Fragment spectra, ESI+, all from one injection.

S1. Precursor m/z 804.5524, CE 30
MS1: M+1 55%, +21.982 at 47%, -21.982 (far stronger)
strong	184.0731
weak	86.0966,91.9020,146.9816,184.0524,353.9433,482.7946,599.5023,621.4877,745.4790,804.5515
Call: [M+H]+ of PC 38:7, C46H78NO8P. RT = 573 s.
Fragment ions: 86.0966: C5H12N+ | 184.0731: C5H15NO4P+ | 599.5023: C39H67O4+ | 621.4877: C41H65O4+ | 745.4790: C43H70O8P+ (C3H9N lost) | 804.5515: C46H79NO8P+ (precursor)

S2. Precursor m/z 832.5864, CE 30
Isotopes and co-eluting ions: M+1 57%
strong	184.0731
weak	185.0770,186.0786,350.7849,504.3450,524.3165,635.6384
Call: phosphatidylcholine; PC 40:7; C48H82NO8P; [M+H]+. Sum composition; the individual chains are not resolved. RT = 574 s.
Fragment ions: 184.0731: C5H15NO4P+ | 504.3450: C26H51NO6P+

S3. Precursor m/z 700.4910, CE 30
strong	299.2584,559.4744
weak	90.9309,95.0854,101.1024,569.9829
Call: Level 3: PE 33:3 | C38H70NO8P | [M+H]+. Sum composition; the individual chains are not resolved. RT = 575 s.
Fragment ions: 95.0854: C7H11+ | 299.2584: C18H35O3+

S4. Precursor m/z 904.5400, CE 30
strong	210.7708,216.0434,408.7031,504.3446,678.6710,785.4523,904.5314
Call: Unknown. RT = 575 s

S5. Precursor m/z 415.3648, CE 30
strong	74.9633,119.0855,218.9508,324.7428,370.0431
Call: No confident match or formula. RT = 575 s

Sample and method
Organism: Caenorhabditis elegans
Mass spectrometer: Thermo Orbitrap ID-X Tribrid
Sample: time: day 1 adult; material: whole worms (day 1 adults); medium: NGM plates with OP50, 51 mM NaCl; genotype: wild type; method: positive mode lipidomics, C18; sample source: C.Elegans tissue
Project: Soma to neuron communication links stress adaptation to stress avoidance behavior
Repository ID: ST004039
